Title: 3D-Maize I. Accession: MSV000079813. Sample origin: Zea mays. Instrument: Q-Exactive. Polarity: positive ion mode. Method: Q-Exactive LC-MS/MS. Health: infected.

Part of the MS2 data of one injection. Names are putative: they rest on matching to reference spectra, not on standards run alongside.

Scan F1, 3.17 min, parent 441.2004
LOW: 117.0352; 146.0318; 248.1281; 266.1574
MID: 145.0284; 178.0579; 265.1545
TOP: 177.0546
C24H28N2O6, seen as [M+H]+. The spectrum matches Diferuloyl putrescine, COc1cc(C=CC(=O)NCCCCNC(=O)C=Cc2ccc(O)c(OC)c2)ccc1O (MSI level 2). (Benzenoids > Phenols).
Fragment ions: 265.1545: C14H21N2O3+ (*NCCCCNC(=O)C=Cc1ccc(O)c(OC)c1); 248.1281: C14H18NO3+ (*CCCCNC(=O)C=Cc1ccc(O)c(OC)c1); 177.0546: C10H9O3+ feruloyl acylium; 145.0284: C9H5O2+

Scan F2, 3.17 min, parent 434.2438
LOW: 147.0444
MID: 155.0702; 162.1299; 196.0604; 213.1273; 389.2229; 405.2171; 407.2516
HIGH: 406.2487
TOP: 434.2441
Ion formula C26H32N3O3+; adduct and structure open.
Fragment ions: 434.2441: C26H32N3O3+ precursor; 406.2487: C25H32N3O2+; 405.2171: C25H29N2O3+; 389.2229: C25H29N2O2+; 213.1273: C15H17O+; 155.0702: C8H11O3+; 147.0444: C9H7O2+

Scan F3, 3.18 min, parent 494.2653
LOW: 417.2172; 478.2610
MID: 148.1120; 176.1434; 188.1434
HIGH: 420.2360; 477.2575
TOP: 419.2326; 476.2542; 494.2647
[M+H]+ of Paraherquamide (C28H35N3O5); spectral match. CN1C(=O)C23CC4C1(CN2CCC3(C)O)CC1(C(=O)Nc2c1ccc1c2OC=CC(C)(C)O1)C4(C)C. Compound class: Azaspirodecane derivatives.
Fragment ions: 494.2647: C28H36N3O5+ precursor; 476.2542: C28H34N3O4+; 419.2326: C26H31N2O3+; 417.2172: C26H29N2O3+; 188.1434: C13H18N+; 176.1434: C12H18N+; 148.1120: C10H14N+

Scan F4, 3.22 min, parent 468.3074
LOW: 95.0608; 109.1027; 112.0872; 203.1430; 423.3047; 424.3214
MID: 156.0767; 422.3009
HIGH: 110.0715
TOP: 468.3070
Ion C24H42N3O6+, likely [M+H]+ of C24H41N3O6; structure open.
Fragment ions: 468.3070: C24H42N3O6+ precursor; 422.3009: C23H40N3O4+; 203.1430: C14H19O+; 156.0767: C6H10N3O2+; 112.0872: C5H10N3+; 110.0715: C5H8N3+; 95.0608: C5H7N2+

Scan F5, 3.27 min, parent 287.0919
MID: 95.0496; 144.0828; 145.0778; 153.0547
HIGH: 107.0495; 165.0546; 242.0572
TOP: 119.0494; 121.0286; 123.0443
Ion C16H15O5+, likely [M+H]+ of C16H14O5; structure open.
Fragment ions: 242.0572: C14H10O4+•; 165.0546: C9H9O3+; 153.0547: C8H9O3+; 123.0443: C7H7O2+; 121.0286: C7H5O2+; 119.0494: C8H7O+; 107.0495: C7H7O+; 95.0496: C6H7O+

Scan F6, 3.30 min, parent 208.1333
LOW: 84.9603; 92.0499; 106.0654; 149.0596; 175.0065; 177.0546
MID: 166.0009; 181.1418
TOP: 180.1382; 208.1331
Ion formula C12H18NO2+; adduct and structure open.
Fragment ions: 208.1331: C12H18NO2+ precursor; 180.1382: C11H18NO+; 106.0654: C7H8N+; 92.0499: C6H6N+

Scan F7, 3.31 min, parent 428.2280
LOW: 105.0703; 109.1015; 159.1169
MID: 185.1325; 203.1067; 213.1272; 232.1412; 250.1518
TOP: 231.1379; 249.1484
Ion C21H34NO8+, likely [M+NH4]+ of C21H30O8; structure open. Class: Prenol lipids.
Fragment ions: 249.1484: C15H21O3+; 231.1379: C15H19O2+; 213.1272: C15H17O+; 203.1067: C13H15O2+; 185.1325: C14H17+; 159.1169: C12H15+; 109.1015: C8H13+; 105.0703: C8H9+

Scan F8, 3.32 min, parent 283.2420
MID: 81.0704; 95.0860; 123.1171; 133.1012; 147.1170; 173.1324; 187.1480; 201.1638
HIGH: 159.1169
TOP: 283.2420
Ion formula C21H31+; adduct and structure open.
Chance of each structure for C21H34O2 [M+H-2H2O]+: C=CC1CCC2C3C(O)CC4CC(O)CCC4(C)C3CCC12C, p=0.11; C=CC1CCC2C3CCC4CC(O)CCC4(C)C3CC(O)C12C, p=0.09; something else, p=0.80
Fragment ions: 283.2420: C21H31+ precursor; 201.1638: C15H21+; 187.1480: C14H19+; 173.1324: C13H17+; 159.1169: C12H15+; 147.1170: C11H15+; 133.1012: C10H13+; 123.1171: C9H15+; 95.0860: C7H11+; 81.0704: C6H9+

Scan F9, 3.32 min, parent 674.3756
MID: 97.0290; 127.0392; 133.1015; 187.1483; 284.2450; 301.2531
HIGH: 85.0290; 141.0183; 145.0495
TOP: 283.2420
Ion C33H56NO13+, likely [M+NH4]+ of C33H52O13; structure open. Class: Steroids and steroid derivatives.
Fragment ions: 301.2531: C21H33O+; 283.2420: C21H31+; 187.1483: C14H19+; 145.0495: C6H9O4+; 141.0183: C6H5O4+; 133.1015: C10H13+; 127.0392: C6H7O3+; 97.0290: C5H5O2+; 85.0290: C4H5O2+

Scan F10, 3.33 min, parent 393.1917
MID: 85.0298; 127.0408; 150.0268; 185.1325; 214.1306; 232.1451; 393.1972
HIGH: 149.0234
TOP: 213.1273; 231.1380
Ion formula C21H29O7+; adduct and structure open.
Fragment ions: 231.1380: C15H19O2+; 213.1273: C15H17O+; 185.1325: C14H17+; 149.0234: C8H5O3+

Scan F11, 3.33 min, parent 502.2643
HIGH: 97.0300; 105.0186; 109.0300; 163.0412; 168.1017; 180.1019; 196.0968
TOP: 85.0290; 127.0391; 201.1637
Ion formula C24H40NO10+; adduct and structure open. Class: Prenol lipids.
Fragment ions: 201.1637: C15H21+; 196.0968: C10H14NO3+; 180.1019: C10H14NO2+; 168.1017: C9H14NO2+; 127.0391: C6H7O3+; 105.0186: C3H5O4+; 85.0290: C4H5O2+

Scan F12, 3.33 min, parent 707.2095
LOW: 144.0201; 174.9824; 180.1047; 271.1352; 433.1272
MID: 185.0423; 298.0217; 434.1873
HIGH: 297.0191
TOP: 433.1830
Unknown.

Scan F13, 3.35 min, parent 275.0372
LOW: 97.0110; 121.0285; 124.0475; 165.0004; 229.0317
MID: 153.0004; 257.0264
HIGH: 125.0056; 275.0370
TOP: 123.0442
Ion formula C14H11O4S+; adduct and structure open.
Fragment ions: 275.0370: C14H11O4S+ precursor; 257.0264: C14H9O3S+; 229.0317: C13H9O2S+; 165.0004: C8H5O2S+; 153.0004: C7H5O2S+; 125.0056: C6H5OS+; 123.0442: C7H7O2+; 121.0285: C7H5O2+; 97.0110: C5H5S+

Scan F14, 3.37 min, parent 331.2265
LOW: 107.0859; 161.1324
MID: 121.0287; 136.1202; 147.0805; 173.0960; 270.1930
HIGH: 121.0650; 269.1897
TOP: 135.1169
Ion C21H31O3+, likely [M+H]+ of C21H30O3; structure open. Class: Steroids and steroid derivatives.
Chance of each structure for C21H30O3 [M+H]+: COc1ccc2c(c1)CCC1C2CCC2(C)C1CCC2(O)C(C)O, p=0.05; CC(O)C1(O)CCC2C3CCC4=CC(=O)C=CC4(C)C3CCC21C (in silico), p=0.05; CC(O)(O)C1CCC2C3CCC4=CC(=O)C=CC4(C)C3CCC21C, p=0.03; something else, p=0.87
Fragment ions: 269.1897: C19H25O+; 173.0960: C12H13O+; 161.1324: C12H17+; 147.0805: C10H11O+; 135.1169: C10H15+; 121.0650: C8H9O+; 121.0287: C7H5O2+; 107.0859: C8H11+

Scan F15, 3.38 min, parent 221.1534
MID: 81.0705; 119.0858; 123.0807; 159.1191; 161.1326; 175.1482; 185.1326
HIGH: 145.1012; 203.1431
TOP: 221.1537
Ion formula C14H21O2+; adduct and structure open.
Fragment ions: 221.1537: C14H21O2+ precursor; 203.1431: C14H19O+; 185.1326: C14H17+; 175.1482: C13H19+; 161.1326: C12H17+; 145.1012: C11H13+; 123.0807: C8H11O+; 119.0858: C9H11+; 81.0705: C6H9+

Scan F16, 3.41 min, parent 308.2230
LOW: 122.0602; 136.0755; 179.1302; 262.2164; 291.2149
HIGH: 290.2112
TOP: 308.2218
Ion C18H30NO3+, likely [M+H]+ of C18H29NO3; structure open.
Chance of each structure for C18H29NO3 [M+H]+: 1-hydroxy-12-(5-hydroxy-6-methylpyridin-2-yl)dodecan-6-one, Cc1nc(CCCCCCC(=O)CCCCCO)ccc1O, p=0.06; 12-(4-hydroxyanilino)dodecanoic acid, O=C(O)CCCCCCCCCCCNc1ccc(O)cc1, p=0.04; O=C(O)CC1(CN2CC3(CCCCC3)CC2=O)CCCCC1, p=0.03; something else, p=0.87
Fragment ions: 308.2218: C18H30NO3+ precursor; 290.2112: C18H28NO2+; 262.2164: C17H28NO+

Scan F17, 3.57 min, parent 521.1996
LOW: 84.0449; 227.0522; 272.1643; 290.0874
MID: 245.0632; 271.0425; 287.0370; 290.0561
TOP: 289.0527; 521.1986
Ion formula C24H34NaO11+; adduct and structure open.
Fragment ions: 521.1986: C24H34NaO11+ precursor; 289.0527: C9H14NaO9+; 287.0370: C9H12NaO9+; 271.0425: C9H12NaO8+; 245.0632: C8H14NaO7+; 227.0522: C8H12NaO6+

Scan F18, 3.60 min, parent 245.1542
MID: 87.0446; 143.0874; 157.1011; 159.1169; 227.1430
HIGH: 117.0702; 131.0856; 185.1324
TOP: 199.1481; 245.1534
Ion formula C16H21O2+; adduct and structure open.
Fragment ions: 245.1534: C16H21O2+ precursor; 227.1430: C16H19O+; 199.1481: C15H19+; 185.1324: C14H17+; 159.1169: C12H15+; 157.1011: C12H13+; 131.0856: C10H11+; 117.0702: C9H9+; 87.0446: C4H7O2+

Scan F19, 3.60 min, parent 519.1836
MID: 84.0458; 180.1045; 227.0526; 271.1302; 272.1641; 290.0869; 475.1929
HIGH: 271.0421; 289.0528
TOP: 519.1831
Ion C24H32NaO11+, likely [M+Na]+ of C24H32O11; structure open.
Fragment ions: 519.1831: C24H32NaO11+ precursor; 475.1929: C23H32NaO9+; 289.0528: C9H14NaO9+; 271.1302: C15H20NaO3+; 271.0421: C9H12NaO8+; 227.0526: C8H12NaO6+

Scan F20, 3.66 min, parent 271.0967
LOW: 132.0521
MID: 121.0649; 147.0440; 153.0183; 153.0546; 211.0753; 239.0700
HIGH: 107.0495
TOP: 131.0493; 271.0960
Ion formula C16H15O4+; adduct and structure open.
Fragment ions: 271.0960: C16H15O4+ precursor; 239.0700: C15H11O3+; 211.0753: C14H11O2+; 153.0546: C8H9O3+; 153.0183: C7H5O4+; 147.0440: C9H7O2+; 131.0493: C9H7O+; 121.0649: C8H9O+; 107.0495: C7H7O+

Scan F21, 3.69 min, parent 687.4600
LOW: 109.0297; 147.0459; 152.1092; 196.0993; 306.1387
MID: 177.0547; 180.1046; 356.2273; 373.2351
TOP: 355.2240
Ion C42H64NaO6+, likely [2M+Na]+ of C21H32O3; structure open. Class: Steroids and steroid derivatives. Another ion of the same compound would help confirm this.
Fragment ions: 373.2351: C21H34NaO4+; 355.2240: C21H32NaO3+; 177.0547: C10H9O3+

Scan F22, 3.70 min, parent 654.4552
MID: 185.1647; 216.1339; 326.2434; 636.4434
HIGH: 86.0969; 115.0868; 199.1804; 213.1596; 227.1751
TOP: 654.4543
Ion C32H60N7O7+, likely [M+H]+ of C32H59N7O7; structure open. Class: Carboxylic acids and derivatives.
Fragment ions: 654.4543: C32H60N7O7+ precursor; 636.4434: C32H58N7O6+; 227.1751: C12H23N2O2+; 216.1339: C9H18N3O3+; 213.1596: C11H21N2O2+; 199.1804: C11H23N2O+; 185.1647: C10H21N2O+; 115.0868: C5H11N2O+; 86.0969: C5H12N+

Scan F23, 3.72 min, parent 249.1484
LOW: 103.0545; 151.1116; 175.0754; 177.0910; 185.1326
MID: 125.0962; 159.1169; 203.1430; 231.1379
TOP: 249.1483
Ion C15H21O3+, likely [M+H]+ of C15H20O3; structure open.
Fragment ions: 249.1483: C15H21O3+ precursor; 231.1379: C15H19O2+; 203.1430: C14H19O+; 185.1326: C14H17+; 177.0910: C11H13O2+; 175.0754: C11H11O2+; 159.1169: C12H15+; 151.1116: C10H15O+; 125.0962: C8H13O+; 103.0545: C8H7+

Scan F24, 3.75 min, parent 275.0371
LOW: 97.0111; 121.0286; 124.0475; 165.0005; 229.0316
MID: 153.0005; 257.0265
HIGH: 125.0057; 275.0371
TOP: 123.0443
Ion C14H11O4S+, likely [M+H]+ of C14H10O4S; structure open.
Chance of each structure for C14H10O4S [M+H]+: Ditropolonylsulfide, O=c1c(O)ccccc1Sc1ccccc(O)c1=O, p=0.07; 4-(4-formyl-2-hydroxyphenyl)sulfanyl-3-hydroxybenzaldehyde, O=Cc1ccc(Sc2ccc(C=O)cc2O)c(O)c1, p=0.03; something else, p=0.90
Fragment ions: 275.0371: C14H11O4S+ precursor; 257.0265: C14H9O3S+; 229.0316: C13H9O2S+; 165.0005: C8H5O2S+; 153.0005: C7H5O2S+; 125.0057: C6H5OS+; 123.0443: C7H7O2+; 121.0286: C7H5O2+; 97.0111: C5H5S+

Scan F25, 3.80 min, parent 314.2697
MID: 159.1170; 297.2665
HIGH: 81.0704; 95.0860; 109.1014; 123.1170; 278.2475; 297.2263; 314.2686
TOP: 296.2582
Ion formula C18H36NO3+; adduct and structure open.
Fragment ions: 314.2686: C18H36NO3+ precursor; 296.2582: C18H34NO2+; 278.2475: C18H32NO+; 159.1170: C12H15+; 123.1170: C9H15+; 109.1014: C8H13+; 95.0860: C7H11+; 81.0704: C6H9+

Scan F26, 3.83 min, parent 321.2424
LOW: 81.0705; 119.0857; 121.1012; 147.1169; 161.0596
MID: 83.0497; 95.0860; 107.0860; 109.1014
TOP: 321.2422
Ion C20H33O3+, likely [M+H]+ of C20H32O3; structure open.
Chance of each structure for C20H34O4 [M+H-H2O]+: aphidicolin, CC1(CO)C(O)CCC2(C)C1CCC1CC3CC12CCC3(O)CO, p=0.15; CC1CCC2C(C)(CO)C(O)CCC2(C)C12CCC1(CCOC1)O2, p=0.04; something else, p=0.81
Fragment ions: 321.2422: C20H33O3+ precursor; 161.0596: C10H9O2+; 147.1169: C11H15+; 121.1012: C9H13+; 119.0857: C9H11+; 109.1014: C8H13+; 107.0860: C8H11+; 95.0860: C7H11+; 83.0497: C5H7O+; 81.0705: C6H9+

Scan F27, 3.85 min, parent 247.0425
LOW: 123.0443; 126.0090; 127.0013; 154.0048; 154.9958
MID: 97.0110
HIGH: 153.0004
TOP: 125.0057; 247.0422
Ion C13H11O3S+, likely [M+H]+ of C13H10O3S; structure open.
Chance of each structure for C13H10O3S [M+H]+: 2-hydroxy-5-(4-hydroxyphenyl)sulfanylbenzaldehyde, O=Cc1cc(Sc2ccc(O)cc2)ccc1O, p=0.13; 4-(benzenesulfinyl)benzoic acid, O=C(O)c1ccc(S(=O)c2ccccc2)cc1, p=0.04; 4-(2-hydroxyphenyl)sulfanylbenzoic acid, O=C(O)c1ccc(Sc2ccccc2O)cc1, p=0.03; something else, p=0.80
Fragment ions: 247.0422: C13H11O3S+ precursor; 153.0004: C7H5O2S+; 125.0057: C6H5OS+; 123.0443: C7H7O2+; 97.0110: C5H5S+

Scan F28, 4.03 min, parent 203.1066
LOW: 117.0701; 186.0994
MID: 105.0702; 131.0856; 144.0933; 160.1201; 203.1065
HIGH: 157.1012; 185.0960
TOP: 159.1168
Ion formula C13H15O2+; adduct and structure open.
Fragment ions: 203.1065: C13H15O2+ precursor; 185.0960: C13H13O+; 159.1168: C12H15+; 157.1012: C12H13+; 144.0933: C11H12+•; 131.0856: C10H11+; 117.0701: C9H9+; 105.0702: C8H9+

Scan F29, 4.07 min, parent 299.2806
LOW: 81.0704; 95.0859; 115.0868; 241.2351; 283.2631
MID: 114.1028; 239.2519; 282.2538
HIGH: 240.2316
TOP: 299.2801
Ion C16H35N4O+, likely [M+H]+ of C16H34N4O; structure open.
Chance of each structure for C16H34N4O [M+H]+: N-[4-(diaminomethylideneamino)butyl]undecanamide, CCCCCCCCCCC(=O)NCCCCNC(=N)N (in silico), p=0.07; something else, p=0.93
Fragment ions: 299.2801: C16H35N4O+ precursor; 282.2538: C16H32N3O+; 115.0868: C5H11N2O+; 114.1028: C5H12N3+; 95.0859: C7H11+; 81.0704: C6H9+

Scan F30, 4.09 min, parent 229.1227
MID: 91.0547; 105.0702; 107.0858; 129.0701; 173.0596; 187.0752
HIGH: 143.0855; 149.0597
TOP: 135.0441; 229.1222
Ion formula C15H17O2+; adduct and structure open.
Fragment ions: 229.1222: C15H17O2+ precursor; 187.0752: C12H11O2+; 173.0596: C11H9O2+; 149.0597: C9H9O2+; 143.0855: C11H11+; 135.0441: C8H7O2+; 129.0701: C10H9+; 107.0858: C8H11+; 105.0702: C8H9+; 91.0547: C7H7+

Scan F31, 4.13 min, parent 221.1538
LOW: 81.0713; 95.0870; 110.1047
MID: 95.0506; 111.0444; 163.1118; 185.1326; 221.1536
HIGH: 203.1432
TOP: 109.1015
Ion formula C14H21O2+; adduct and structure open.
Fragment ions: 221.1536: C14H21O2+ precursor; 203.1432: C14H19O+; 185.1326: C14H17+; 163.1118: C11H15O+; 111.0444: C6H7O2+; 109.1015: C8H13+

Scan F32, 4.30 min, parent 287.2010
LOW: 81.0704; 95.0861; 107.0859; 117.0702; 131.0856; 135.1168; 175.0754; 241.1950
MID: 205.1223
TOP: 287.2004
Ion formula C19H27O2+; adduct and structure open.
Chance of each structure for C19H26O2 [M+H]+: CC1(C)CCCC2(C)C3CC4OC(=O)C=C4C=C3CCC12, p=0.12; something else, p=0.88
Fragment ions: 287.2004: C19H27O2+ precursor; 241.1950: C18H25+; 205.1223: C13H17O2+; 175.0754: C11H11O2+; 135.1168: C10H15+; 131.0856: C10H11+; 117.0702: C9H9+; 107.0859: C8H11+; 95.0861: C7H11+; 81.0704: C6H9+

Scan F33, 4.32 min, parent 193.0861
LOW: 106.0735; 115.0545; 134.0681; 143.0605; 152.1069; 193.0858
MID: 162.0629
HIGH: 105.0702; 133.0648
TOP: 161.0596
Ion formula C11H13O3+; adduct and structure open. Class: Phenols.
Fragment ions: 193.0858: C11H13O3+ precursor; 161.0596: C10H9O2+; 133.0648: C9H9O+; 115.0545: C9H7+; 105.0702: C8H9+

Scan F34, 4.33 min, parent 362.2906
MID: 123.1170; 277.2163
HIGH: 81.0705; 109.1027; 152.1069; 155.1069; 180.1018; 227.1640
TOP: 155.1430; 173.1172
Ion formula C19H40NO5+; adduct and structure open. Class: Fatty Acyls.
Fragment ions: 277.2163: C18H29O2+; 180.1018: C10H14NO2+; 173.1172: C9H17O3+; 155.1430: C10H19O+; 155.1069: C9H15O2+; 152.1069: C9H14NO+; 123.1170: C9H15+; 81.0705: C6H9+

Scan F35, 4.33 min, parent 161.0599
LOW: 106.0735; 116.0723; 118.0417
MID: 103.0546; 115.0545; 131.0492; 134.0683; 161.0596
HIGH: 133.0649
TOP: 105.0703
Ion formula C10H9O2+; adduct and structure open.
Fragment ions: 161.0596: C10H9O2+ precursor; 133.0649: C9H9O+; 131.0492: C9H7O+; 115.0545: C9H7+; 105.0703: C8H9+; 103.0546: C8H7+

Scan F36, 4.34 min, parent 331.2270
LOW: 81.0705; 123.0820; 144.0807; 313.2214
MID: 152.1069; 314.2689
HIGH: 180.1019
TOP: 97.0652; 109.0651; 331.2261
Ion formula C21H31O3+; adduct and structure open. Class: Steroids and steroid derivatives.
Chance of each structure for C21H30O3 [M+H]+: hydroxyprogesterone, CC(=O)C1(O)CCC2C3CCC4=CC(=O)CCC4(C)C3CCC21C, p=0.26; 16alpha-hydroxyprogesterone, CC(=O)C1C(O)CC2C3CCC4=CC(=O)CCC4(C)C3CCC21C, p=0.12; CC(O)C1CCC23OC2(CCC2C3CCC3=CC(=O)CCC32C)C1, p=0.05; CCC12CCC3C(CCC4=CC(=O)CCC43C)C1CCC2C(=O)O, p=0.03; something else, p=0.54
Fragment ions: 331.2261: C21H31O3+ precursor; 109.0651: C7H9O+; 97.0652: C6H9O+; 81.0705: C6H9+

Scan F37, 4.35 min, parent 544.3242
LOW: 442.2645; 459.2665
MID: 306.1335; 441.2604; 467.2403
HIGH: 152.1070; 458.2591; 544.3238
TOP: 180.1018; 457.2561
Not annotated.

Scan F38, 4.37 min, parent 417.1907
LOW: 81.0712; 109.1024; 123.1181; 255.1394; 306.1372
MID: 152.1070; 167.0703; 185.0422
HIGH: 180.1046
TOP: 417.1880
No confident match or formula.
